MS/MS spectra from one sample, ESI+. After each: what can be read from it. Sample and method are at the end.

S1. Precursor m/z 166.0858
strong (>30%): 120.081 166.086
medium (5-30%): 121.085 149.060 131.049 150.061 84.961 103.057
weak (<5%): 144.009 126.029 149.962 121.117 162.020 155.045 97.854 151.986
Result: C9H12NO2+; most likely C9H11NO2 as [M+H]+. No structure assigned. Estimated probability 0.91. Observed at 0.8 min.
Peak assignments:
- m/z 166.086 C9H12NO2+ (precursor)
- m/z 149.060 C9H9O2+ (NH3 lost)
- m/z 131.049 C9H7O+ (H2O + NH3 lost)
- m/z 120.081 C8H10N+ (CH2O2 lost)

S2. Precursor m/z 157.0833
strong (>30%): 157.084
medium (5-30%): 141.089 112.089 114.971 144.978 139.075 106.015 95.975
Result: Unassigned. Observed at 0.8 min.

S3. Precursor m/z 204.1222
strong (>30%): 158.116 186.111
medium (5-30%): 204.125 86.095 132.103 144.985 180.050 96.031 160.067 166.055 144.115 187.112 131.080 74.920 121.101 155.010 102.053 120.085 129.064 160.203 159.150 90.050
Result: Ion formula C9H18NO4+; adduct and structure open. Estimated probability 0.99. Observed at 2.9 min.
Peak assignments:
- m/z 204.125 C9H18NO4+ (precursor)
- m/z 186.111 C9H16NO3+ (H2O lost)
- m/z 158.116 C8H16NO2+ (CH2O2 lost)

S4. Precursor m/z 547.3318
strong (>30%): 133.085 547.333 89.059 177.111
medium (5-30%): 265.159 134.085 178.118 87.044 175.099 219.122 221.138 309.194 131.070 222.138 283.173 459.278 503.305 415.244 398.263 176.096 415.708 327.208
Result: Ion formula C24H51O13+; adduct and structure open. Likely class: Organooxygen compounds. Estimated probability 0.99. Observed at 3.1 min.
Peak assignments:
- m/z 547.333 C24H51O13+ (precursor)
- m/z 503.305 C22H47O12+ (C2H4O lost)
- m/z 459.278 C20H43O11+ (C4H8O2 lost)
- m/z 283.173 C12H27O7+
- m/z 265.159 C19H21O+
- m/z 221.138 C10H21O5+
- m/z 219.122 C10H19O5+
- m/z 177.111 C8H17O4+
- m/z 133.085 C6H13O3+
- m/z 131.070 C6H11O3+
- m/z 89.059 C4H9O2+
- m/z 87.044 C4H7O2+

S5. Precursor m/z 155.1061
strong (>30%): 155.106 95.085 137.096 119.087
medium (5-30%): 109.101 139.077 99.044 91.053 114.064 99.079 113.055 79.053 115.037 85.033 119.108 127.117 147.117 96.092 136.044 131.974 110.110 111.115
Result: Ion formula C9H15O2+; adduct and structure open. Estimated probability 1.00. Observed at 3.7 min.
Chance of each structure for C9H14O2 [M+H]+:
- 30% Octahydrocoumarin, trans-(-)-, O=C1CCC2CCCCC2O1
- 8% 5-pentyl-3H-furan-2-one, CCCCCC1=CCC(=O)O1
- 7% 9-methyl-1-oxaspiro[4.4]nonan-2-one, CC1CCCC12CCC(=O)O2
- 4% 5-cyclopentyloxolan-2-one, O=C1CCC(C2CCCC2)O1
- 51% not listed
Peak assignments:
- m/z 155.106 C9H15O2+ (precursor)
- m/z 137.096 C9H13O+ (H2O lost)
- m/z 109.101 C8H13+ (CH2O2 lost)
- m/z 99.079 C6H11O+ (C3H4O lost)
- m/z 99.044 C5H7O2+ (C4H8 lost)
- m/z 95.085 C7H11+ (C2H4O2 lost)
- m/z 91.053 C7H7+ (C2H8O2 lost)
- m/z 79.053 C6H7+ (C3H8O2 lost)

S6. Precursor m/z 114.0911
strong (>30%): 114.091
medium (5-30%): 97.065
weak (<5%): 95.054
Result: Ion formula C6H12NO+; adduct and structure open. Estimated probability 1.00. Observed at 4.0 min.
Peak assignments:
- m/z 114.091 C6H12NO+ (precursor)
- m/z 97.065 C6H9O+ (NH3 lost)

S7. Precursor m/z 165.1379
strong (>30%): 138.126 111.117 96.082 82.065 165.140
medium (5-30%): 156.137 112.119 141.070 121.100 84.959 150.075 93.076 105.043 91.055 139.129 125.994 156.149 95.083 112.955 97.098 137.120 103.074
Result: C10H17N2+; most likely C10H16N2 as [M+H]+. No structure assigned. Estimated probability 0.93. Observed at 4.4 min.
Chance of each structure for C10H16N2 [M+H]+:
- 30% 2,5-diisocyano-2,5-dimethylhexane, [C-]#[N+]C(C)(C)CCC(C)(C)[N+]#[C-]
- 15% 1,8-diisocyanooctane, [C-]#[N+]CCCCCCCC[N+]#[C-]
- 11% 2,2,5,5-tetramethylhexanedinitrile, CC(C)(C#N)CCC(C)(C)C#N
- 5% 2,5-diisocyano-2,4-dimethylhexane, [C-]#[N+]C(C)C(C)CC(C)(C)[N+]#[C-]
- 39% not listed
Peak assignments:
- m/z 165.140 C10H17N2+ (precursor)
- m/z 138.126 C9H16N+ (HCN lost)
- m/z 121.100 C9H13+ (CH4N2 lost)
- m/z 111.117 C8H15+ (C2H2N2 lost)
- m/z 96.082 C6H10N+ (C4H7N lost)
- m/z 91.055 C7H7+ (C3H10N2 lost)
- m/z 82.065 C5H8N+ (C5H9N lost)

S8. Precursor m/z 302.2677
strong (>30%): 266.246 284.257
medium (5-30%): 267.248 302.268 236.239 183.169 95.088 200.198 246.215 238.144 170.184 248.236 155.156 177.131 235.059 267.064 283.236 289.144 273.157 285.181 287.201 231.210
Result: Ion formula C17H36NO3+; adduct and structure open. Estimated probability 0.92. Observed at 4.9 min.
Peak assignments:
- m/z 302.268 C17H36NO3+ (precursor)
- m/z 284.257 C17H34NO2+ (H2O lost)
- m/z 266.246 C17H32NO+ (2 H2O lost)
- m/z 248.236 C17H30N+ (3 H2O lost)
- m/z 231.210 C17H27+ (H9NO3 lost)

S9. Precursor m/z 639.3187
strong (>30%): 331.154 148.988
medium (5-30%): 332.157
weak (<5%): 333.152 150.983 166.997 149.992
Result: Ion formula C28H56NaO10S2+; adduct and structure open. Estimated probability 0.94. Observed at 5.1 min.
Peak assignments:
- m/z 148.988 C2H6NaO4S+

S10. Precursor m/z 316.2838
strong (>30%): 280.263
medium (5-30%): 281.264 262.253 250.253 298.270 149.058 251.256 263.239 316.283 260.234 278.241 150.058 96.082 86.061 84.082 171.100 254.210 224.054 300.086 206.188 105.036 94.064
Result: Ion formula C18H38NO3+; adduct and structure open. Estimated probability 0.99. Observed at 5.1 min.
Chance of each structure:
- 24% FA 18:1+1O, CCCCCCCCC1OC1CCCCCCCC(=O)O as [M+NH4]+
- 9% Prosopine, CC(O)CCCCCCCCCCC1CCC(O)C(CO)N1 as [M+H]+
- 67% not listed
Peak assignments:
- m/z 316.283 C18H38NO3+ (precursor)
- m/z 280.263 C18H34NO+ (2 H2O lost)
- m/z 262.253 C18H32N+ (3 H2O lost)
- m/z 254.210 C15H28NO2+ (C3H10O lost)
- m/z 250.253 C17H32N+ (CH6O3 lost)
- m/z 171.100 C9H15O3+
- m/z 94.064 C6H8N+
- m/z 86.061 C4H8NO+

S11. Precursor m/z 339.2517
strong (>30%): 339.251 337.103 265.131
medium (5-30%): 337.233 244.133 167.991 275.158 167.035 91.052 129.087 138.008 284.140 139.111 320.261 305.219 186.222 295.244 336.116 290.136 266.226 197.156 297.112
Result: Unassigned. Observed at 5.6 min.

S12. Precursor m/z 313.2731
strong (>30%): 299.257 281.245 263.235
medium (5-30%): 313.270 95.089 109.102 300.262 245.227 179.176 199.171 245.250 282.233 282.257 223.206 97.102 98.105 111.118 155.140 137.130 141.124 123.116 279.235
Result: Ion formula C19H37O3+; adduct and structure open. Estimated probability 0.96. Observed at 6.6 min.
Peak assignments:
- m/z 313.270 C19H37O3+ (precursor)
- m/z 299.257 C18H35O3+ (CH2 lost)
- m/z 281.245 C18H33O2+ (CH4O lost)
- m/z 263.235 C18H31O+ (CH6O2 lost)
- m/z 245.227 C18H29+ (CH8O3 lost)
- m/z 223.206 C15H27O+ (C4H10O2 lost)
- m/z 123.116 C9H15+
- m/z 109.102 C8H13+
- m/z 97.102 C7H13+

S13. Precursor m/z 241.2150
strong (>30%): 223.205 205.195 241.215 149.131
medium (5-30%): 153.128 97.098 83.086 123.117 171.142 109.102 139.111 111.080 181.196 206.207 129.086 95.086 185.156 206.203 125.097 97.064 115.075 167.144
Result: C15H29O2+; most likely C15H28O2 as [M+H]+. No structure assigned. Estimated probability 0.96. Observed at 7.0 min.
Peak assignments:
- m/z 241.215 C15H29O2+ (precursor)
- m/z 223.205 C15H27O+ (H2O lost)
- m/z 205.195 C15H25+ (2 H2O lost)
- m/z 153.128 C10H17O+ (C5H12O lost)
- m/z 139.111 C9H15O+
- m/z 125.097 C8H13O+
- m/z 123.117 C9H15+
- m/z 115.075 C6H11O2+
- m/z 111.080 C7H11O+
- m/z 109.102 C8H13+
- m/z 97.064 C6H9O+
- m/z 95.086 C7H11+
- m/z 83.086 C6H11+

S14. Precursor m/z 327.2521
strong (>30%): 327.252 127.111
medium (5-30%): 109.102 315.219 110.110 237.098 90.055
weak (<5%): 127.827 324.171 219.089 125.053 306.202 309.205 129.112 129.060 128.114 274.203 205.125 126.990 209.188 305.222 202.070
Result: Ion formula C19H35O4+; adduct and structure open. Estimated probability 0.95. Observed at 7.1 min.
Peak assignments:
- m/z 327.252 C19H35O4+ (precursor)
- m/z 209.188 C14H25O+
- m/z 127.111 C8H15O+
- m/z 109.102 C8H13+

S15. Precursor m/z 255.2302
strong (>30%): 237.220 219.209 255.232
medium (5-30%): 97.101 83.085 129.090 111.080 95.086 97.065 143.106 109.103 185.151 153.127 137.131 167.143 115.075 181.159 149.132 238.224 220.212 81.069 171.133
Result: Ion formula C16H31O2+; adduct and structure open. Estimated probability 1.00. Observed at 7.3 min.
Peak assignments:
- m/z 255.232 C16H31O2+ (precursor)
- m/z 237.220 C16H29O+ (H2O lost)
- m/z 219.209 C16H27+ (2 H2O lost)
- m/z 181.159 C12H21O+ (C4H10O lost)
- m/z 167.143 C11H19O+ (C5H12O lost)
- m/z 153.127 C10H17O+
- m/z 143.106 C8H15O2+
- m/z 137.131 C10H17+
- m/z 129.090 C7H13O2+
- m/z 115.075 C6H11O2+
- m/z 111.080 C7H11O+
- m/z 97.101 C7H13+
- m/z 97.065 C6H9O+
- m/z 95.086 C7H11+
- m/z 83.085 C6H11+
- m/z 81.069 C6H9+

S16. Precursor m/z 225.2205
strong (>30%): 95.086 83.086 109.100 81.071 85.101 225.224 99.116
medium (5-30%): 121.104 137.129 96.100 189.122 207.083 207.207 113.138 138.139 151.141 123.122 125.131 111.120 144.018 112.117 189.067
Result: Ion formula C15H29O+; adduct and structure open. Estimated probability 1.00. Observed at 7.5 min.
Peak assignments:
- m/z 125.131 C9H17+
- m/z 109.100 C8H13+
- m/z 99.116 C7H15+
- m/z 95.086 C7H11+
- m/z 85.101 C6H13+
- m/z 83.086 C6H11+
- m/z 81.071 C6H9+

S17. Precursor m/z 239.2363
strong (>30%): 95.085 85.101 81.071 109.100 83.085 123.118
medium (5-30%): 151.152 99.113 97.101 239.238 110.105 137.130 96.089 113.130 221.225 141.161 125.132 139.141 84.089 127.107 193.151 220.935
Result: Ion formula C16H31O+; adduct and structure open. Estimated probability 1.00. Observed at 7.8 min.
Peak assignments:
- m/z 239.238 C16H31O+ (precursor)
- m/z 221.225 C16H29+ (H2O lost)
- m/z 125.132 C9H17+
- m/z 109.100 C8H13+
- m/z 97.101 C7H13+
- m/z 95.085 C7H11+
- m/z 85.101 C6H13+
- m/z 83.085 C6H11+
- m/z 81.071 C6H9+

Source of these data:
Organism: Homo sapiens
Acquired on: maXis
Material: skin swab, palm
Clinical group: healthy
Extract: ethanol-water (1:1)
Method: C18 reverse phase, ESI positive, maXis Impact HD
Study: Forensic study, swabs of hands and objects, 80 volunteers.
Accession: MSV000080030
